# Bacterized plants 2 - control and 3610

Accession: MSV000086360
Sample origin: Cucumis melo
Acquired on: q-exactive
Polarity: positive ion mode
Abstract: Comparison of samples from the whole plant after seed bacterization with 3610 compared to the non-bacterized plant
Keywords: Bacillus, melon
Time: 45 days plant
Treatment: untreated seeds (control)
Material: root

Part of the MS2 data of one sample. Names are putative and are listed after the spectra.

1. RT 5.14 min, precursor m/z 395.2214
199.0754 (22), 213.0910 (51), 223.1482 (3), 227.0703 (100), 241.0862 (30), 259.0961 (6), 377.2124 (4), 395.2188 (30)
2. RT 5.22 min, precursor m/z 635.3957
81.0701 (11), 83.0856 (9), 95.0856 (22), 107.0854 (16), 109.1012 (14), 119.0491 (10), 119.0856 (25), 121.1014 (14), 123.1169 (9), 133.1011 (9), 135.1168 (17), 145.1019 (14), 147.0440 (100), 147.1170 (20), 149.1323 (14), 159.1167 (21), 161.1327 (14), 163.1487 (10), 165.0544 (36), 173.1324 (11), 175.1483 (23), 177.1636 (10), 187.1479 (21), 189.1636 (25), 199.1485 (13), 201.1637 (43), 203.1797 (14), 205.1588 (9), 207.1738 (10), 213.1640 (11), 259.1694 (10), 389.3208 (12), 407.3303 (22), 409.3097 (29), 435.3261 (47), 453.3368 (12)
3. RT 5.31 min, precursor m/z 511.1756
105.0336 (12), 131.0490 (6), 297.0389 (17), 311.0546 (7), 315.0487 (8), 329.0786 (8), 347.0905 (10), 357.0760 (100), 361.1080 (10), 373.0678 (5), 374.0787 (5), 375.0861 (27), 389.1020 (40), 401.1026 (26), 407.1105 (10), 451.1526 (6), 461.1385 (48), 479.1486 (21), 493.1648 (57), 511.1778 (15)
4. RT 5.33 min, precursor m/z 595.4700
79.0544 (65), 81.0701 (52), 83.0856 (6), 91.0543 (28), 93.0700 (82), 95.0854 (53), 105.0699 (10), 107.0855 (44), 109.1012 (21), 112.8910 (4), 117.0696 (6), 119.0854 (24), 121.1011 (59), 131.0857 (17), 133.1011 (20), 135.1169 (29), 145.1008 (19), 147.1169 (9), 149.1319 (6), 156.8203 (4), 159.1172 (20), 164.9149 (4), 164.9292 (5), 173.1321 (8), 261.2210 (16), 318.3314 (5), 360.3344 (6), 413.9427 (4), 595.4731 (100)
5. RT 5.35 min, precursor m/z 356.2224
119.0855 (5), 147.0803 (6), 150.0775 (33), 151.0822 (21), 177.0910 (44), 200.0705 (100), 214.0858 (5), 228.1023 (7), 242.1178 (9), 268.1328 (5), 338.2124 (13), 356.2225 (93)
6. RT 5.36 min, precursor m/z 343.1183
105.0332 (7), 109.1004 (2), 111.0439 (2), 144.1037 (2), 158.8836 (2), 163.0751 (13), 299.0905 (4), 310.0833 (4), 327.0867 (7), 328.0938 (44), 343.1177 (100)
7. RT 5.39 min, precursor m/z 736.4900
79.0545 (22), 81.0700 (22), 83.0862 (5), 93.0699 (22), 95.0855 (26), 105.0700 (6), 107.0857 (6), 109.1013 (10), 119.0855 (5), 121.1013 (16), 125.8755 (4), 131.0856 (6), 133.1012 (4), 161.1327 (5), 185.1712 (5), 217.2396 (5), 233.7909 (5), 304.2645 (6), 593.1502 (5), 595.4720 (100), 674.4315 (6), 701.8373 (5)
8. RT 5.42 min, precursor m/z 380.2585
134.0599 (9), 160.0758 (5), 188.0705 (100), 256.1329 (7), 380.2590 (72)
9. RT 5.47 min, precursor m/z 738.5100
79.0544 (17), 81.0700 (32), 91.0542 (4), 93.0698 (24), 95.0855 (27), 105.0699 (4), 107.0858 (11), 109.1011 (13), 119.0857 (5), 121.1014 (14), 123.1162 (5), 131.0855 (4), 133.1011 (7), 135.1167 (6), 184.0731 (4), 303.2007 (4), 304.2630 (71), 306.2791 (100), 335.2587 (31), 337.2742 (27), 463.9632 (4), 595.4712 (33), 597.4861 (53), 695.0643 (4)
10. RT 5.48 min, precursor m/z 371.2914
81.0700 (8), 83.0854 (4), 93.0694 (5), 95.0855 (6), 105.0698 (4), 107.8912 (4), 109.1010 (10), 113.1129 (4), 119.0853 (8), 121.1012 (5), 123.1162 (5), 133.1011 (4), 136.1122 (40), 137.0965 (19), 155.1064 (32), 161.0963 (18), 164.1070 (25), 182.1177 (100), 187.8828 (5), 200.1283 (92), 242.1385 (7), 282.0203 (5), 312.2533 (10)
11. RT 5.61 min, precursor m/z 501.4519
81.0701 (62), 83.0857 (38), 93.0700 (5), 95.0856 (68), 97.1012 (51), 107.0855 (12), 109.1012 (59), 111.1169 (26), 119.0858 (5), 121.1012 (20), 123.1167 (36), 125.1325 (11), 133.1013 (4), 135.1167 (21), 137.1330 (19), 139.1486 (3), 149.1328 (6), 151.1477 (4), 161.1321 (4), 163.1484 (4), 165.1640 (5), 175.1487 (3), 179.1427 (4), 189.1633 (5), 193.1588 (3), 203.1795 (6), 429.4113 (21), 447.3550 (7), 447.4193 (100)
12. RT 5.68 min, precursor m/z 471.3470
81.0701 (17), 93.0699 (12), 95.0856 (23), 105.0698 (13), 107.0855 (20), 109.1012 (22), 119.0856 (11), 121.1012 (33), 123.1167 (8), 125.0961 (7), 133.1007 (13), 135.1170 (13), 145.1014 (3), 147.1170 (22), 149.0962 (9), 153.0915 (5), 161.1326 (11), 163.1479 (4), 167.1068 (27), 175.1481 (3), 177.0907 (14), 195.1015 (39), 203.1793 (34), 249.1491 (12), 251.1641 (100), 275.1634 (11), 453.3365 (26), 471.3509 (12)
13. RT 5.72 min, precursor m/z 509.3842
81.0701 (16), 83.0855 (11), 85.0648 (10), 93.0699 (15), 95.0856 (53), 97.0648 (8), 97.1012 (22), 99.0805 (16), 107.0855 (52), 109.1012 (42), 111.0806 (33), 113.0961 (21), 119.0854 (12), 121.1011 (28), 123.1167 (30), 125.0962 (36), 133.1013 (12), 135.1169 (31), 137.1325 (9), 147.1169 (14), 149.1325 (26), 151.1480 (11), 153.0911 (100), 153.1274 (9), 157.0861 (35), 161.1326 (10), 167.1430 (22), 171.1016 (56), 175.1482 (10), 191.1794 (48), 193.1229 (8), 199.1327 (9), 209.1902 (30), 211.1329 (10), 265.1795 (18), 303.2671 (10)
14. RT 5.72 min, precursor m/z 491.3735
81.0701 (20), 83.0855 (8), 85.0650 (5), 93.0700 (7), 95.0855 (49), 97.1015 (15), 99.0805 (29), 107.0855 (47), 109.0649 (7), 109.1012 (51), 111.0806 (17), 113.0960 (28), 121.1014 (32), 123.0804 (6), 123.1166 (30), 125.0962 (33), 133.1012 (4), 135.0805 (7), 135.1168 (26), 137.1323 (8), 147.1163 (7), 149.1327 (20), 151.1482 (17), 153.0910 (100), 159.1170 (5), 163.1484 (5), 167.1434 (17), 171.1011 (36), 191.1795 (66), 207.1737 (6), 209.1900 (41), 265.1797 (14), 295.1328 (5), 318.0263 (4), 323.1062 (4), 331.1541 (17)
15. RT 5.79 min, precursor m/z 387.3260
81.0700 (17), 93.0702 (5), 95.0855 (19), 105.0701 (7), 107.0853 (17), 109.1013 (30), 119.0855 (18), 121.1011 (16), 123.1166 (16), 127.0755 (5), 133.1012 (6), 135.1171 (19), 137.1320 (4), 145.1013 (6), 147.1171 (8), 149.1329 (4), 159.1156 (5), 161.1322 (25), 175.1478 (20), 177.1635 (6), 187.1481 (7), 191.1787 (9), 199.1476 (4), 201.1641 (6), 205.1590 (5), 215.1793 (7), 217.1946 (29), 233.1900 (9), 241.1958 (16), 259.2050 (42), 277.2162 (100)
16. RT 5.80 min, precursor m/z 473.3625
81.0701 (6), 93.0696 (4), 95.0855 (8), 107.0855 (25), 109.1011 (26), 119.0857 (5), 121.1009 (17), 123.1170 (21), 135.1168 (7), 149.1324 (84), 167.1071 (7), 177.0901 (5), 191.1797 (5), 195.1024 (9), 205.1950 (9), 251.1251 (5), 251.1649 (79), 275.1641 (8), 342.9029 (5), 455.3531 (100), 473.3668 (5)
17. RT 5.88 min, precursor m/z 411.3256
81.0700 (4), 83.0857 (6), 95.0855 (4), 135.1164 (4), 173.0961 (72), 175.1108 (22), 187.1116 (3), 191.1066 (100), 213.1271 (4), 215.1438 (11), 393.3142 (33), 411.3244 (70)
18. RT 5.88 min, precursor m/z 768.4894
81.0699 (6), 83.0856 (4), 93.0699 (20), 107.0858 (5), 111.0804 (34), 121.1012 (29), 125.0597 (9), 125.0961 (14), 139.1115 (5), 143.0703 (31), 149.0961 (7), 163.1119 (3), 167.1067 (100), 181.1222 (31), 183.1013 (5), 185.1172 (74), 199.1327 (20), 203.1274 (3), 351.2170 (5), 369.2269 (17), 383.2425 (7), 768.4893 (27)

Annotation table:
1 (395.2214): Composition C25H31O4+; not identified further. Confidence 0.99.
Assigned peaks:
199.0754 C13H11O2+
213.0910 C14H13O2+
227.0703 C14H11O3+
241.0862 C15H13O3+
259.0961 C15H15O4+
395.2188 C25H31O4+ precursor
2 (635.3957): C39H55O7+; most likely C39H54O7 as [M+H]+. No structure assigned. Confidence 0.99.
Assigned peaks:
81.0701 C6H9+
83.0856 C6H11+
95.0856 C7H11+
107.0854 C8H11+
109.1012 C8H13+
119.0491 C8H7O+
119.0856 C9H11+
121.1014 C9H13+
123.1169 C9H15+
133.1011 C10H13+
135.1168 C10H15+
145.1019 C11H13+
147.0440 C9H7O2+
147.1170 C11H15+
149.1323 C11H17+
159.1167 C12H15+
161.1327 C12H17+
163.1487 C12H19+
165.0544 C9H9O3+
173.1324 C13H17+
175.1483 C13H19+
177.1636 C13H21+
187.1479 C14H19+
189.1636 C14H21+
199.1485 C15H19+
201.1637 C15H21+
203.1797 C15H23+
205.1588 C14H21O+
207.1738 C14H23O+
213.1640 C16H21+
259.1694 C17H23O2+
389.3208 C29H41+
407.3303 C29H43O+
409.3097 C28H41O2+
435.3261 C30H43O2+
453.3368 C30H45O3+
3 (511.1756): C31H27O7+; most likely C31H26O7 as [M+H]+. No structure assigned. Confidence 0.93.
Assigned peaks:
105.0336 C7H5O+
131.0490 C9H7O+
297.0389 C16H9O6+
311.0546 C17H11O6+
315.0487 C16H11O7+
347.0905 C21H15O5+
357.0760 C22H13O5+
361.1080 C22H17O5+
375.0861 C22H15O6+
389.1020 C23H17O6+
401.1026 C24H17O6+
407.1105 C23H19O7+
451.1526 C29H23O5+ (loss of C2H4O2)
461.1385 C30H21O5+ (loss of CH6O2)
479.1486 C30H23O6+ (loss of CH4O)
493.1648 C31H25O6+ (loss of H2O)
511.1778 C31H27O7+ precursor
4 (595.4700): Composition C39H63O4+; not identified further. Likely class: Glycerolipids.
Assigned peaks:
79.0544 C6H7+
81.0701 C6H9+
83.0856 C6H11+
91.0543 C7H7+
93.0700 C7H9+
95.0854 C7H11+
105.0699 C8H9+
107.0855 C8H11+
109.1012 C8H13+
117.0696 C9H9+
119.0854 C9H11+
121.1011 C9H13+
131.0857 C10H11+
133.1011 C10H13+
135.1169 C10H15+
145.1008 C11H13+
147.1169 C11H15+
149.1319 C11H17+
159.1172 C12H15+
173.1321 C13H17+
261.2210 C18H29O+
595.4731 C39H63O4+ precursor
5 (356.2224): Composition C22H30NO3+; not identified further. Likely class: Pyridines and derivatives. Confidence 1.00.
Assigned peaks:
119.0855 C9H11+
147.0803 C10H11O+
177.0910 C11H13O2+
200.0705 C12H10NO2+
214.0858 C13H12NO2+
228.1023 C14H14NO2+
242.1178 C15H16NO2+
268.1328 C17H18NO2+ (loss of C5H12O)
338.2124 C22H28NO2+ (loss of H2O)
356.2225 C22H30NO3+ precursor
6 (343.1183): C19H19O6+; most likely C19H18O6 as [M+H]+. No structure assigned.
Assigned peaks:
105.0332 C7H5O+
111.0439 C6H7O2+
163.0751 C10H11O2+
299.0905 C17H15O5+ (loss of C2H4O)
327.0867 C18H15O6+ (loss of CH4)
328.0938 C18H16O6+•
343.1177 C19H19O6+ precursor
7 (736.4900): Fragments are those of a phosphatidylethanolamine. Mass fits PE 36:6, C41H70NO8P, as [M+H]+. Only the total of carbons and double bonds is known.
Assigned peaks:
79.0545 C6H7+
81.0700 C6H9+
83.0862 C6H11+
93.0699 C7H9+
95.0855 C7H11+
105.0700 C8H9+
107.0857 C8H11+
109.1013 C8H13+
119.0855 C9H11+
121.1013 C9H13+
131.0856 C10H11+
133.1012 C10H13+
161.1327 C12H17+
304.2645 C20H34NO+
595.4720 C39H63O4+
8 (380.2585): C25H34NO2+; most likely C25H33NO2 as [M+H]+. No structure assigned. Likely class: Prenol lipids.
Chance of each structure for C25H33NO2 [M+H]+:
aurachin C, CC(C)=CCCC(C)=CCCC(C)=CCc1c(C)n(O)c2ccccc2c1=O, p=0.24
aurachin B, CC(C)=CCCC(C)=CCCC(C)=CCc1c(O)c(C)[n+]([O-])c2ccccc12, p=0.06
CC(C)=CCCC(C)=CCCC(C)=CCc1c(C)[nH]c2cccc(O)c2c1=O, p=0.04
something else, p=0.66
Assigned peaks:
134.0599 C8H8NO+
160.0758 C10H10NO+
188.0705 C11H10NO2+
256.1329 C16H18NO2+
380.2590 C25H34NO2+ precursor
9 (738.5100): Level 3: PE 36:5 | C41H72NO8P | [M+H]+. Sum composition; the individual chains are not resolved.
Assigned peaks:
79.0544 C6H7+
81.0700 C6H9+
93.0698 C7H9+
95.0855 C7H11+
105.0699 C8H9+
107.0858 C8H11+
109.1011 C8H13+
119.0857 C9H11+
121.1014 C9H13+
123.1162 C9H15+
131.0855 C10H11+
133.1011 C10H13+
135.1167 C10H15+
304.2630 C20H34NO+
306.2791 C20H36NO+
335.2587 C21H35O3+
337.2742 C21H37O3+
10 (371.2914): Composition C20H39N2O4+; not identified further. Likely class: Fatty Acyls.
Assigned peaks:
81.0700 C6H9+
83.0854 C6H11+
93.0694 C7H9+
95.0855 C7H11+
105.0698 C8H9+
109.1010 C8H13+
119.0853 C9H11+
121.1012 C9H13+
123.1162 C9H15+
133.1011 C10H13+
136.1122 C9H14N+
137.0965 C9H13O+
155.1064 C9H15O2+
161.0963 C11H13O+
164.1070 C10H14NO+
182.1177 C10H16NO2+
200.1283 C10H18NO3+
242.1385 C12H20NO4+
312.2533 C18H34NO3+ (loss of C2H5NO)
11 (501.4519): C30H61O5+; most likely C30H60O5 as [M+H]+. No structure assigned.
Chance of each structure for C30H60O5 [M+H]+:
15,28,30-trihydroxytriacontanoic acid, O=C(O)CCCCCCCCCCCCCC(O)CCCCCCCCCCCCC(O)CCO, p=0.06
2-[2,2,3,3-tetrakis(2-hydroxyethyl)cycloicosyl]ethanol, OCCC1CCCCCCCCCCCCCCCCCC(CCO)(CCO)C1(CCO)CCO, p=0.04
something else, p=0.90
Assigned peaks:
81.0701 C6H9+
83.0857 C6H11+
93.0700 C7H9+
95.0856 C7H11+
97.1012 C7H13+
107.0855 C8H11+
109.1012 C8H13+
111.1169 C8H15+
119.0858 C9H11+
121.1012 C9H13+
123.1167 C9H15+
125.1325 C9H17+
133.1013 C10H13+
135.1167 C10H15+
137.1330 C10H17+
149.1328 C11H17+
165.1640 C12H21+
179.1427 C12H19O+
189.1633 C14H21+
203.1795 C15H23+
429.4113 C30H53O+ (loss of H8O4)
447.4193 C30H55O2+ (loss of 3 H2O)
12 (471.3470): Composition C30H47O4+; not identified further.
Assigned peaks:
81.0701 C6H9+
93.0699 C7H9+
95.0856 C7H11+
105.0698 C8H9+
107.0855 C8H11+
109.1012 C8H13+
119.0856 C9H11+
121.1012 C9H13+
123.1167 C9H15+
125.0961 C8H13O+
133.1007 C10H13+
135.1170 C10H15+
147.1170 C11H15+
149.0962 C10H13O+
153.0915 C9H13O2+
161.1326 C12H17+
167.1068 C10H15O2+
177.0907 C11H13O2+
195.1015 C11H15O3+
203.1793 C15H23+
249.1491 C15H21O3+
251.1641 C15H23O3+
275.1634 C17H23O3+
453.3365 C30H45O3+ (loss of H2O)
471.3509 C30H47O4+ precursor
13 (509.3842): Composition C30H53O6+; not identified further. Confidence 1.00.
Assigned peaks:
81.0701 C6H9+
83.0855 C6H11+
85.0648 C5H9O+
93.0699 C7H9+
95.0856 C7H11+
97.0648 C6H9O+
97.1012 C7H13+
99.0805 C6H11O+
107.0855 C8H11+
109.1012 C8H13+
111.0806 C7H11O+
113.0961 C7H13O+
119.0854 C9H11+
121.1011 C9H13+
123.1167 C9H15+
125.0962 C8H13O+
133.1013 C10H13+
135.1169 C10H15+
137.1325 C10H17+
147.1169 C11H15+
149.1325 C11H17+
151.1480 C11H19+
153.0911 C9H13O2+
153.1274 C10H17O+
157.0861 C8H13O3+
161.1326 C12H17+
167.1430 C11H19O+
171.1016 C9H15O3+
175.1482 C13H19+
191.1794 C14H23+
193.1229 C12H17O2+
199.1327 C11H19O3+
209.1902 C14H25O+
211.1329 C12H19O3+
265.1795 C16H25O3+
303.2671 C21H35O+
14 (491.3735): Composition C30H51O5+; not identified further.
Assigned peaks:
81.0701 C6H9+
83.0855 C6H11+
85.0650 C5H9O+
93.0700 C7H9+
95.0855 C7H11+
97.1015 C7H13+
99.0805 C6H11O+
107.0855 C8H11+
109.0649 C7H9O+
109.1012 C8H13+
111.0806 C7H11O+
113.0960 C7H13O+
121.1014 C9H13+
123.0804 C8H11O+
123.1166 C9H15+
125.0962 C8H13O+
133.1012 C10H13+
135.0805 C9H11O+
135.1168 C10H15+
137.1323 C10H17+
147.1163 C11H15+
149.1327 C11H17+
151.1482 C11H19+
153.0910 C9H13O2+
159.1170 C12H15+
163.1484 C12H19+
167.1434 C11H19O+
171.1011 C9H15O3+
191.1795 C14H23+
207.1737 C14H23O+
209.1900 C14H25O+
265.1797 C16H25O3+
15 (387.3260): Precursor ion composition C26H43O2+; no structure assigned.
Assigned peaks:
81.0700 C6H9+
93.0702 C7H9+
95.0855 C7H11+
105.0701 C8H9+
107.0853 C8H11+
109.1013 C8H13+
119.0855 C9H11+
121.1011 C9H13+
123.1166 C9H15+
127.0755 C7H11O2+
133.1012 C10H13+
135.1171 C10H15+
137.1320 C10H17+
145.1013 C11H13+
147.1171 C11H15+
149.1329 C11H17+
161.1322 C12H17+
175.1478 C13H19+
177.1635 C13H21+
187.1481 C14H19+
191.1787 C14H23+
199.1476 C15H19+
201.1641 C15H21+
205.1590 C14H21O+
215.1793 C16H23+
217.1946 C16H25+
233.1900 C16H25O+
241.1958 C18H25+
259.2050 C18H27O+
277.2162 C18H29O2+
16 (473.3625): Composition C30H49O4+; not identified further. Confidence 1.00.
Assigned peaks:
81.0701 C6H9+
93.0696 C7H9+
95.0855 C7H11+
107.0855 C8H11+
109.1011 C8H13+
119.0857 C9H11+
121.1009 C9H13+
123.1170 C9H15+
135.1168 C10H15+
149.1324 C11H17+
167.1071 C10H15O2+
177.0901 C11H13O2+
191.1797 C14H23+
195.1024 C11H15O3+
205.1950 C15H25+
251.1649 C15H23O3+
275.1641 C17H23O3+
455.3531 C30H47O3+ (loss of H2O)
473.3668 C30H49O4+ precursor
17 (411.3256): Composition C28H43O2+; not identified further. Likely class: Steroids and steroid derivatives. Confidence 1.00.
Assigned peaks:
81.0700 C6H9+
83.0857 C6H11+
173.0961 C12H13O+
175.1108 C12H15O+
191.1066 C12H15O2+
213.1271 C15H17O+
215.1438 C15H19O+
393.3142 C28H41O+ (loss of H2O)
411.3244 C28H43O2+ precursor
18 (768.4894): Level 2: Monactin | C41H66O12 | [M+NH4]+ | CCC1CC2CCC(O2)C(C)C(=O)OC(C)CC2CCC(O2)C(C)C(=O)OC(C)CC2CCC(O2)C(C)C(=O)OC(C)CC2CCC(O2)C(C)C(=O)O1. Compound class: Phenylpropanoids and polyketides / Macrolides and analogues.
Assigned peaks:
81.0699 C6H9+
83.0856 C6H11+
93.0699 C7H9+
107.0858 C8H11+
111.0804 C7H11O+
121.1012 C9H13+
125.0597 C7H9O2+
125.0961 C8H13O+
139.1115 C9H15O+
143.0703 C7H11O3+
149.0961 C10H13O+
163.1119 C11H15O+
167.1067 C10H15O2+
181.1222 C11H17O2+
183.1013 C10H15O3+
185.1172 C10H17O3+
199.1327 C11H19O3+
203.1274 C10H19O4+
351.2170 C20H31O5+
369.2269 C20H33O6+
383.2425 C21H35O6+
768.4893 C41H70NO12+ precursor
